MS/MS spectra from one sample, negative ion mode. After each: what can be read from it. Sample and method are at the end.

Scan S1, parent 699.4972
125.000 / 2; 181.026 / 2; 255.233 / 34 (C16H31O2-); 279.233 / 100 (C18H31O2-); 301.206 / 1; 301.239 / 1; 419.256 / 1; 437.267 / 6 (C21H42O7P-); 537.510 / 2; 699.492 / 20 (C39H72O8P- precursor)
Call: Ion C39H72O8P-, likely [M-H]- of C39H73O8P; structure open. Likely class: Glycerophospholipids. Elutes at 8.9 min. Collision energy 25.
Candidates for C39H73O8P [M-H]-, with the chance of each: CCCCCC=CCC=CCCCCCCCC(=O)OCC(COP(=O)(O)OCC)OC(=O)CCCCCCCCCCCCCCC: 0.30 | 1-palmitoyl-2-linoleoyl-glycero-3-phosphoethanol, CCCCCC=CCC=CCCCCCCCC(=O)OC(COC(=O)CCCCCCCCCCCCCCC)COP(=O)(O)OCC: 0.29 | CCCCC=CCC=CCCCCCCCC(=O)OC(COC(=O)CCCCCCCCCCCCCCCC)COP(=O)(O)OCC: 0.06 | CCCCCC=CCC=CCCCCCCCC(=O)OC(COC(=O)C(C)CCCCCCCCCCCCC)COP(=O)(O)OCC: 0.05 | none of these: 0.30

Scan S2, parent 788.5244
140.011 / 6 (C2H7NO4P-); 177.164 / 2; 191.180 / 1; 196.037 / 4; 229.196 / 6 (C17H25-); 249.185 / 2; 281.212 / 2; 281.249 / 77 (C18H33O2-); 281.285 / 2; 283.207 / 1; 283.243 / 40 (C21H31-); 297.223 / 1; 301.206 / 2; 301.241 / 1; 327.233 / 100 (C22H31O2-); 460.285 / 3; 478.293 / 15 (C23H45NO7P-); 506.269 / 1; 524.274 / 2; 788.524 / 48 (C45H75NO8P- precursor)
Call: Lipid: PE 18:1_22:6 (C45H76NO8P, [M-H]-). Elutes at 9.0 min. Collision energy 25.

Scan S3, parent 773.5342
85.947 / 3; 152.995 / 8 (C3H6O5P-); 171.006 / 2; 255.233 / 34 (C16H31O2-); 281.249 / 7 (C18H33O2-); 301.222 / 1; 307.264 / 100 (C20H35O2-); 391.226 / 4; 465.263 / 3; 483.274 / 4 (C22H44O9P-); 517.293 / 1; 773.535 / 76 (C42H78O10P- precursor)
Call: Fragments are those of a phosphatidylglycerol (or its isomer BMP). Mass fits PG 16:0_20:2, C42H79O10P, as [M-H]-. Elutes at 9.0 min. Collision energy 25.

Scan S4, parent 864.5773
78.958 / 1; 110.087 / 1; 135.117 / 1; 168.042 / 5; 201.133 / 1; 224.070 / 4 (C7H15NO5P-); 229.195 / 5 (C17H25-); 249.185 / 2; 255.233 / 1; 269.214 / 2; 269.249 / 64 (C17H33O2-); 269.274 / 1; 283.243 / 35 (C21H31-); 301.209 / 4; 327.233 / 100 (C22H31O2-); 476.315 / 3; 494.325 / 18 (C24H49NO7P-); 534.300 / 1; 552.313 / 1; 804.555 / 100 (C46H79NO8P-); 864.568 / 3 (C48H83NO10P- precursor)
Call: PC 17:0_22:6, C47H82NO8P, [M+HCOO]-; phosphatidylcholine by its class-specific fragments. Elutes at 9.0 min. Collision energy 25.

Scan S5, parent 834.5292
78.958 / 15; 83.055 / 2; 96.969 / 2; 152.995 / 43 (C3H6O5P-); 171.006 / 1; 186.872 / 1; 283.265 / 100 (C18H35O2-); 301.237 / 2; 303.233 / 2; 327.233 / 21 (C22H31O2-); 419.257 / 69 (C21H40O6P-); 437.267 / 30 (C21H42O7P-); 463.225 / 9 (C25H36O6P-); 464.316 / 1; 481.235 / 2; 747.497 / 68 (C43H72O8P-); 774.545 / 5; 834.529 / 20 (C46H77NO10P- precursor)
Call: Level 3: PS 18:0_22:6 | C46H78NO10P | [M-H]-. Chain lengths come from the fragments; sn-positions and double-bond positions are open. Elutes at 9.0 min. Collision energy 25.

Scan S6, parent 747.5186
78.958 / 3; 83.057 / 3; 152.995 / 10 (C3H6O5P-); 168.042 / 3; 171.006 / 2; 186.875 / 1; 253.218 / 1; 255.233 / 36 (C16H31O2-); 281.248 / 100 (C18H33O2-); 283.263 / 3; 284.247 / 1; 301.209 / 2; 327.233 / 4; 328.238 / 4; 391.227 / 3; 419.258 / 1; 437.280 / 1; 465.263 / 2; 483.273 / 5 (C22H44O9P-); 491.277 / 2; 687.545 / 32; 747.518 / 89 (C40H76O10P- precursor)
Call: Lipid: PG 16:0_18:1 (C40H77O10P, [M-H]-). Elutes at 9.0 min. Collision energy 25.

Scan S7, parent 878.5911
90.951 / 3; 168.042 / 5; 224.068 / 4; 255.233 / 44 (C16H31O2-); 257.225 / 2; 259.243 / 1; 281.249 / 5 (C18H33O2-); 301.226 / 2; 303.233 / 37 (C20H31O2-); 307.265 / 14 (C20H35O2-); 311.274 / 12 (C23H35-); 327.233 / 7 (C22H31O2-); 328.232 / 1; 329.248 / 11 (C22H33O2-); 355.264 / 84 (C24H35O2-); 462.299 / 1; 480.310 / 11; 532.342 / 3; 580.348 / 1; 684.064 / 1; 746.519 / 3; 818.571 / 100 (C47H81NO8P-)
Call: PC 16:0_24:6, C48H84NO8P, [M+HCOO]-; phosphatidylcholine by its class-specific fragments. Elutes at 9.0 min. Collision energy 25.

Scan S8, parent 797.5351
152.995 / 9 (C3H6O5P-); 255.012 / 2; 259.242 / 4 (C19H31-); 278.092 / 2; 279.234 / 3; 281.246 / 2; 283.264 / 38 (C18H35O2-); 301.219 / 6; 303.233 / 100 (C20H31O2-); 305.318 / 2; 341.769 / 2; 419.258 / 2; 511.305 / 7; 797.535 / 77 (C44H78O10P- precursor)
Call: Level 3: PG 18:0_20:4 | C44H79O10P | [M-H]-. Chain lengths come from the fragments; sn-positions and double-bond positions are open. Elutes at 9.0 min. Collision energy 25.

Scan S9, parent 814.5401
89.119 / 3; 110.932 / 3; 140.011 / 7 (C2H7NO4P-); 172.054 / 3; 174.995 / 3; 196.038 / 4; 229.196 / 8 (C17H25-); 279.233 / 5 (C18H31O2-); 283.242 / 33 (C21H31-); 283.271 / 3; 291.233 / 4; 293.229 / 3; 301.241 / 7; 307.264 / 81 (C20H35O2-); 307.302 / 6; 327.233 / 100 (C22H31O2-); 410.205 / 3; 486.299 / 4; 504.313 / 19 (C32H42NO4-); 754.532 / 7; 814.542 / 49 (C47H77NO8P- precursor)
Call: phosphatidylethanolamine; PE 20:2_22:6; C47H78NO8P; [M-H]-. Chain lengths come from the fragments; sn-positions and double-bond positions are open. Elutes at 9.0 min. Collision energy 25.

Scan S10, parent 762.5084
78.062 / 1; 78.958 / 2; 140.011 / 6 (C2H7NO4P-); 168.042 / 3; 177.165 / 2; 196.038 / 5 (C5H11NO5P-); 229.196 / 7 (C17H25-); 249.185 / 2; 255.233 / 79 (C16H31O2-); 283.243 / 45 (C21H31-); 301.209 / 2; 327.233 / 100 (C22H31O2-); 434.270 / 3; 452.206 / 1; 452.278 / 19 (C21H43NO7P-); 506.269 / 2; 524.279 / 1; 701.562 / 2; 702.563 / 40; 762.508 / 48 (C43H73NO8P- precursor)
Call: phosphatidylethanolamine; PE 16:0_22:6; C43H74NO8P; [M-H]-. Elutes at 9.0 min. Collision energy 25.

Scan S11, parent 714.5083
140.011 / 4; 196.038 / 3; 253.217 / 100 (C16H29O2-); 255.233 / 6 (C16H31O2-); 279.233 / 19 (C18H31O2-); 281.249 / 96 (C18H33O2-); 432.254 / 1; 450.261 / 4 (C21H41NO7P-); 460.286 / 1; 478.293 / 4; 714.508 / 44 (C39H73NO8P- precursor)
Call: phosphatidylethanolamine; PE 16:1_18:1; C39H74NO8P; [M-H]-. Chain lengths come from the fragments; sn-positions and double-bond positions are open. Elutes at 9.0 min. Collision energy 25.

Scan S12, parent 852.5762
78.958 / 1; 88.061 / 3; 168.042 / 5 (C4H11NO4P-); 198.133 / 1; 203.180 / 2; 224.068 / 4; 255.233 / 15 (C16H31O2-); 257.227 / 13 (C19H29-); 259.242 / 2; 281.248 / 12 (C18H33O2-); 283.264 / 45 (C18H35O2-); 285.258 / 6 (C21H33-); 301.217 / 85 (C20H29O2-); 303.233 / 27 (C20H31O2-); 327.233 / 1; 329.249 / 27 (C22H33O2-); 329.294 / 1; 480.309 / 4; 490.329 / 1; 506.327 / 2; 508.341 / 11 (C25H51NO7P-); 792.555 / 100 (C45H79NO8P-)
Call: Head-group and chain ions give phosphatidylcholine: PC 18:0_20:5, C46H82NO8P, [M+HCOO]-. Elutes at 9.0 min. Collision energy 25.

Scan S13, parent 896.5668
78.958 / 2; 81.000 / 2; 112.985 / 36; 129.851 / 2; 152.995 / 9 (C3H6O5P-); 155.071 / 2; 205.195 / 2; 257.227 / 3 (C19H29-); 259.243 / 2 (C19H31-); 281.249 / 4 (C18H33O2-); 283.264 / 30 (C18H35O2-); 301.216 / 17; 303.233 / 46 (C20H31O2-); 419.258 / 14 (C28H35O3-); 437.267 / 3 (C21H42O7P-); 480.312 / 3 (C30H42NO4-); 533.867 / 2; 610.335 / 2 (C28H53NO11P-); 764.529 / 15; 834.564 / 2; 896.568 / 100 (C48H83NO12P- precursor)
Call: The ion is C48H83NO12P-. Another ion of the same compound would help confirm this. Elutes at 9.1 min. Collision energy 25.

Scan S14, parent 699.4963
125.000 / 3; 143.958 / 1; 168.038 / 2; 179.807 / 2; 181.026 / 2; 255.233 / 32 (C16H31O2-); 260.841 / 1; 277.124 / 3; 279.233 / 100 (C18H31O2-); 283.058 / 1; 283.265 / 1; 301.206 / 4; 419.257 / 1; 437.270 / 7; 494.404 / 1; 622.667 / 1; 699.492 / 27 (C39H72O8P- precursor)
Call: The ion is C39H72O8P-. Elutes at 9.1 min. Collision energy 25.

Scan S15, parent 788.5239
78.958 / 4; 107.086 / 3; 121.101 / 2; 133.101 / 3; 135.117 / 3 (C10H15-); 140.011 / 13 (C2H7NO4P-); 175.148 / 3; 189.164 / 4 (C14H21-); 196.037 / 10 (C5H11NO5P-); 227.181 / 10 (C17H23-); 229.196 / 5 (C17H25-); 281.226 / 44 (C14H34O3P-); 281.250 / 44; 283.237 / 9; 283.268 / 80; 325.217 / 50 (C22H29O2-); 327.233 / 83 (C22H31O2-); 462.299 / 3; 478.293 / 16 (C23H45NO7P-); 480.309 / 22 (C23H47NO7P-); 701.503 / 2; 788.524 / 100 (C45H75NO8P- precursor)
Call: Lipid PE 40:7 (C45H76NO8P, [M-H]-); chains and positions are not fixed. Elutes at 9.1 min. Collision energy 25.

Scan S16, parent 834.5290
78.958 / 17; 83.055 / 3; 96.968 / 2; 152.995 / 41 (C3H6O5P-); 171.005 / 1; 281.248 / 2; 282.253 / 2; 283.265 / 100 (C18H35O2-); 303.233 / 6 (C20H31O2-); 304.236 / 6; 305.240 / 3; 327.233 / 20 (C22H31O2-); 419.204 / 1; 419.257 / 70 (C21H40O6P-); 437.268 / 31 (C21H42O7P-); 463.226 / 9 (C25H36O6P-); 481.238 / 2; 747.366 / 1; 747.498 / 69 (C43H72O8P-); 766.531 / 8; 774.554 / 2; 834.530 / 21 (C46H77NO10P- precursor)
Call: Level 3: PS 18:0_22:6 | C46H78NO10P | [M-H]-. Elutes at 9.1 min. Collision energy 25.

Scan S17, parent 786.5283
78.958 / 18; 96.968 / 3; 110.940 / 2; 152.995 / 39 (C3H6O5P-); 279.233 / 38 (C18H31O2-); 280.237 / 3; 281.248 / 10 (C18H33O2-); 283.229 / 2; 283.264 / 86 (C18H35O2-); 301.217 / 9 (C20H29O2-); 415.226 / 14 (C28H31O3-); 417.240 / 5 (C21H38O6P-); 419.258 / 66; 435.251 / 3; 437.267 / 24 (C21H42O7P-); 564.849 / 3; 637.785 / 3; 654.159 / 3; 699.497 / 100 (C39H72O8P-); 786.529 / 38 (C42H77NO10P- precursor)
Call: phosphatidylserine; PS 18:0_18:2; C42H78NO10P; [M-H]-. Chain lengths come from the fragments; sn-positions and double-bond positions are open. Elutes at 9.1 min. Collision energy 25.

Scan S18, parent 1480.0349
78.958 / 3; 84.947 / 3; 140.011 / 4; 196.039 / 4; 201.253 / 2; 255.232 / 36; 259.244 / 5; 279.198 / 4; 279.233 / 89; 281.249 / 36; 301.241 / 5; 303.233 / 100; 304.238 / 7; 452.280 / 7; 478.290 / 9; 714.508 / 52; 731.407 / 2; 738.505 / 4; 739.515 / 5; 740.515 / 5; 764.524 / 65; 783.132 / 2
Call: Unassigned. Elutes at 9.1 min. Collision energy 25.

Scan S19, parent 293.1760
108.877 / 4; 128.937 / 3; 144.996 / 3; 160.890 / 3; 193.159 / 13 (C13H21O-); 220.146 / 15 (C14H20O2-•); 221.155 / 72 (C14H21O2-); 229.831 / 4; 235.133 / 3; 236.105 / 100 (C13H16O4-•); 249.186 / 7 (C16H25O2-); 293.177 / 46 (C17H25O4- precursor)
Call: Ion C17H25O4-, likely [M-H]- of C17H26O4; structure open. Elutes at 9.1 min. Collision energy 25.
Candidates for C17H26O4 [M-H]-, with the chance of each: CC(C)(C)C1=CC(O)(CCC(=O)O)C=C(C(C)(C)C)C1=O: 0.36 | CCOC(=O)C1=CC(O)(C(C)(C)C)C(=O)C(C(C)(C)C)=C1: 0.04 | (3,5-ditert-butyl-4-hydroxyphenyl) 3-hydroxypropanoate, CC(C)(C)c1cc(OC(=O)CCO)cc(C(C)(C)C)c1O: 0.04 | none of these: 0.56

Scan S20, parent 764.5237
78.958 / 1; 140.011 / 4; 196.037 / 3; 255.233 / 4; 259.244 / 7 (C19H31-); 281.212 / 1; 281.248 / 42 (C18H33O2-); 301.211 / 1; 303.233 / 100 (C20H31O2-); 329.248 / 6 (C22H33O2-); 460.286 / 1; 478.296 / 7; 764.524 / 25 (C43H75NO8P- precursor)
Call: Fragments are those of a phosphatidylethanolamine. Mass fits PE 18:1_20:4, C43H76NO8P, as [M-H]-. Chain lengths come from the fragments; sn-positions and double-bond positions are open. Co-elutes with S18, which gives this ion as a fragment: possibly formed in the source. Elutes at 9.1 min. Collision energy 25.

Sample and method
MS platform: Thermo Q Exactive Plus Orbitrap
Study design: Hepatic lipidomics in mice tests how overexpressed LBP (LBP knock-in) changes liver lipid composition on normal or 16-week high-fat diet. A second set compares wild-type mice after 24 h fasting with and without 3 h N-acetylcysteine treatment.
Method: negative mode, reversed phase C18
Run type: pooled QC
Sample: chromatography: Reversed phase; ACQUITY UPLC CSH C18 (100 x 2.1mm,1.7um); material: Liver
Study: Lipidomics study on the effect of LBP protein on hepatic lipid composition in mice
